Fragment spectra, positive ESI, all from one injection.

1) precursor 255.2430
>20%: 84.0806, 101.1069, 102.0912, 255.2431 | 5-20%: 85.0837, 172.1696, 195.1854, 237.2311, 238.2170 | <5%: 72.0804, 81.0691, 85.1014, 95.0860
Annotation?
Ion formula C15H31N2O+; adduct and structure open. tR 11.2 min.
Peak formulas, by exact mass: m/z 72.0804 C4H10N+; m/z 81.0691 C6H9+; m/z 84.0806 C5H10N+; m/z 85.1014 C6H13+; m/z 95.0860 C7H11+; m/z 101.1069 C5H13N2+; m/z 102.0912 C5H12NO+; m/z 172.1696 C10H22NO+ (loss of C5H9N); m/z 195.1854 C12H23N2+ (loss of C3H8O); m/z 237.2311 C15H29N2+ (loss of H2O); m/z 238.2170 C15H28NO+ (loss of NH3); m/z 255.2431 C15H31N2O+ (precursor)

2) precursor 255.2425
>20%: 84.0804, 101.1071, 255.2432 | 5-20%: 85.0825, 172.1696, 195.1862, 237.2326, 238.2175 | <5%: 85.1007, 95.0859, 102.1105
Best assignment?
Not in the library, but it fragments like a known compound (CCCCCCCCCC(=O)NCCCCCN) offset by -2.0157 = -H2. Formula C15H30N2O, [M+H]+. Treat the relationship as a lead only. tR 11.5 min.
Peak formulas, by exact mass: m/z 84.0804 C5H10N+; m/z 85.1007 C6H13+; m/z 95.0859 C7H11+; m/z 101.1071 C5H13N2+; m/z 172.1696 C10H22NO+ (loss of C5H9N); m/z 255.2432 C15H31N2O+ (precursor)

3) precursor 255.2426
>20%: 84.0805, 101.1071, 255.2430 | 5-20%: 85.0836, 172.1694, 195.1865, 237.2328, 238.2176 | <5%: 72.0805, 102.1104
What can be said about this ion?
Level 3: related to the [M+H]+ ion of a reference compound, CCCCCCCCCC(=O)NCCCCCN, with -H2 (-2.0157 Da). Likely C15H30N2O, observed as [M+H]+. Reads as two fewer hydrogens (one more ring or double bond). Treat the relationship as a lead only. tR 11.5 min.
Peak formulas, by exact mass: m/z 84.0805 C5H10N+; m/z 101.1071 C5H13N2+; m/z 172.1694 C10H22NO+ (loss of C5H9N); m/z 255.2430 C15H31N2O+ (precursor)

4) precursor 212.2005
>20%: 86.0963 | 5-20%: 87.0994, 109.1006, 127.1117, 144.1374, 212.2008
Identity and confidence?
C13H26NO+; most likely C13H25NO as [M+H]+. No structure assigned. tR 11.2 min.
Peak formulas, by exact mass: m/z 86.0963 C5H12N+; m/z 109.1006 C8H13+; m/z 127.1117 C8H15O+ (loss of C5H11N); m/z 144.1374 C8H18NO+ (loss of C5H8); m/z 212.2008 C13H26NO+ (precursor)
Chance of each structure for C13H25NO [M+H]+: N-cyclopentyloctanamide, CCCCCCCC(=O)NC1CCCC1 12%; something else 88%

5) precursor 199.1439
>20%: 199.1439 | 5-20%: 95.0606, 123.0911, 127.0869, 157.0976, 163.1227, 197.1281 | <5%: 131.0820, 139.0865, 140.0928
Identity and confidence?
Ion formula C10H19N2O2+; adduct and structure open. tR 11.3 min.
Peak formulas, by exact mass: m/z 95.0606 C5H7N2+; m/z 123.0911 C7H11N2+ (loss of C3H8O2); m/z 127.0869 C6H11N2O+ (loss of C4H8O); m/z 131.0820 C5H11N2O2+ (loss of C5H8); m/z 139.0865 C7H11N2O+ (loss of C3H8O); m/z 157.0976 C7H13N2O2+ (loss of C3H6); m/z 163.1227 C10H15N2+ (loss of 2 H2O); m/z 199.1439 C10H19N2O2+ (precursor)

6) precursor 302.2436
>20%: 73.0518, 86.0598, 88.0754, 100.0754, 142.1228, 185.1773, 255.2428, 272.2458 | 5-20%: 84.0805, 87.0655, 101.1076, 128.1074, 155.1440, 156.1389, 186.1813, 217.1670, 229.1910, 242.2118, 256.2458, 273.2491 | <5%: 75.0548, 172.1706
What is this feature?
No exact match. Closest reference: Fragin, CCCCCCCC(=O)NCC(C(C)C)[N+]([O-])=NO ([M+H]+ 274.2125), shifted by +28.0313 (+C2H4). Ion C15H32N3O3+, neutral C15H31N3O3. Reads as C2H4 more (chain two carbons longer, or two methyls). tR 11.4 min.
Peak formulas, by exact mass: m/z 84.0805 C5H10N+; m/z 86.0598 C4H8NO+; m/z 88.0754 C4H10NO+; m/z 100.0754 C5H10NO+; m/z 101.1076 C5H13N2+; m/z 128.1074 C7H14NO+; m/z 142.1228 C8H16NO+; m/z 156.1389 C9H18NO+; m/z 229.1910 C12H25N2O2+ (loss of C3H7NO); m/z 242.2118 C14H28NO2+ (loss of CH4N2O)

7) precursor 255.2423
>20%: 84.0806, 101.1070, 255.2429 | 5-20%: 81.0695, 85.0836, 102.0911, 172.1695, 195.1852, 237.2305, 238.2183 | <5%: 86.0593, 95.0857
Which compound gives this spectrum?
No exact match. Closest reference: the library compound, CCCCCCCCCC(=O)NCCCCCN ([M+H]+ 257.2587), shifted by -2.0157 (-H2). Likely C15H30N2O, observed as [M+H]+. The scaffold is a hypothesis. tR 11.2 min.
Peak formulas, by exact mass: m/z 81.0695 C6H9+; m/z 84.0806 C5H10N+; m/z 95.0857 C7H11+; m/z 101.1070 C5H13N2+; m/z 172.1695 C10H22NO+ (loss of C5H9N); m/z 255.2429 C15H31N2O+ (precursor)

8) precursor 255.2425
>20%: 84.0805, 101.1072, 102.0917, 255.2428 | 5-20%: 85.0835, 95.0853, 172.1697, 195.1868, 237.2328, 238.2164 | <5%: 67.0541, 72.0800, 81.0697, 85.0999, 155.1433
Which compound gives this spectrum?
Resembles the [M+H]+ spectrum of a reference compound (CCCCCCCCCC(=O)NCCCCCN, m/z 257.2587); the precursor differs by -H2. Likely C15H30N2O, observed as [M+H]+. Suggests two fewer hydrogens (one more ring or double bond). The formula is firmer than the structure. tR 11.2 min.
Peak formulas, by exact mass: m/z 67.0541 C5H7+; m/z 81.0697 C6H9+; m/z 84.0805 C5H10N+; m/z 95.0853 C7H11+; m/z 101.1072 C5H13N2+; m/z 155.1433 C10H19O+; m/z 172.1697 C10H22NO+ (loss of C5H9N); m/z 238.2164 C15H28NO+ (loss of NH3); m/z 255.2428 C15H31N2O+ (precursor)

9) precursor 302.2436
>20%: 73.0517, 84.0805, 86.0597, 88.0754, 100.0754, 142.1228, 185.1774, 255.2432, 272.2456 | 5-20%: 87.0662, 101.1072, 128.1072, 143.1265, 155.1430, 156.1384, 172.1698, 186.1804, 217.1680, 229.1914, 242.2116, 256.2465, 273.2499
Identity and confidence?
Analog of Fragin (CCCCCCCC(=O)NCC(C(C)C)[N+]([O-])=NO); mass difference +28.0313, +C2H4. Formula C15H31N3O3, [M+H]+. Most simply C2H4 more (chain two carbons longer, or two methyls), position undetermined. tR 11.4 min.
Peak formulas, by exact mass: m/z 84.0805 C5H10N+; m/z 86.0597 C4H8NO+; m/z 88.0754 C4H10NO+; m/z 100.0754 C5H10NO+; m/z 101.1072 C5H13N2+; m/z 128.1072 C7H14NO+; m/z 142.1228 C8H16NO+; m/z 155.1430 C10H19O+; m/z 156.1384 C9H18NO+; m/z 172.1698 C10H22NO+; m/z 229.1914 C12H25N2O2+ (loss of C3H7NO); m/z 242.2116 C14H28NO2+ (loss of CH4N2O)

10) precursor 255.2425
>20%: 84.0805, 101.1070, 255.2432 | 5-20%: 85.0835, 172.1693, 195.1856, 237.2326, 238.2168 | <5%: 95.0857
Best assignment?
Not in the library, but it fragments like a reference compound (CCCCCCCCCC(=O)NCCCCCN) offset by -2.0157 = -H2. Likely C15H30N2O, observed as [M+H]+. Probably two fewer hydrogens (one more ring or double bond); the site is not known. The link is tentative. Co-elutes with scan 6, which gives this ion as a fragment: possibly formed in the source. tR 11.5 min.
Peak formulas, by exact mass: m/z 84.0805 C5H10N+; m/z 95.0857 C7H11+; m/z 101.1070 C5H13N2+; m/z 172.1693 C10H22NO+ (loss of C5H9N); m/z 238.2168 C15H28NO+ (loss of NH3); m/z 255.2432 C15H31N2O+ (precursor)

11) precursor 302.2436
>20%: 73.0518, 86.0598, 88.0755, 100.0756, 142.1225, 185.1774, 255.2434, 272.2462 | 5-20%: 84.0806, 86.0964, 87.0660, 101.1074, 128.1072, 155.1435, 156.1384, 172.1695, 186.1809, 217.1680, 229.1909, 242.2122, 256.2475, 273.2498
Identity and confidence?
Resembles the [M+H]+ spectrum of Fragin (CCCCCCCC(=O)NCC(C(C)C)[N+]([O-])=NO, m/z 274.2125); the precursor differs by +C2H4. Formula C15H31N3O3, [M+H]+. Reads as C2H4 more (chain two carbons longer, or two methyls). tR 11.4 min.
Peak formulas, by exact mass: m/z 84.0806 C5H10N+; m/z 86.0598 C4H8NO+; m/z 86.0964 C5H12N+; m/z 88.0755 C4H10NO+; m/z 100.0756 C5H10NO+; m/z 101.1074 C5H13N2+; m/z 128.1072 C7H14NO+; m/z 142.1225 C8H16NO+; m/z 155.1435 C10H19O+; m/z 156.1384 C9H18NO+; m/z 172.1695 C10H22NO+; m/z 229.1909 C12H25N2O2+ (loss of C3H7NO); m/z 242.2122 C14H28NO2+ (loss of CH4N2O)

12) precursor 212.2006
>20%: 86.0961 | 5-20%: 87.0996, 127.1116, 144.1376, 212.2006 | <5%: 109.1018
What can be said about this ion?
C13H26NO+; most likely C13H25NO as [M+H]+. No structure assigned. tR 11.6 min.
Peak formulas, by exact mass: m/z 86.0961 C5H12N+; m/z 109.1018 C8H13+; m/z 127.1116 C8H15O+ (loss of C5H11N); m/z 144.1376 C8H18NO+ (loss of C5H8); m/z 212.2006 C13H26NO+ (precursor)

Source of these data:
Sample origin: Burkholderia cenocepacia
Instrument: impact II
Method: positive mode, impact II
Extract: ethyl acetate
Strain: K56-2
Medium: M9 minimal medium
Genotype: wild type
Project: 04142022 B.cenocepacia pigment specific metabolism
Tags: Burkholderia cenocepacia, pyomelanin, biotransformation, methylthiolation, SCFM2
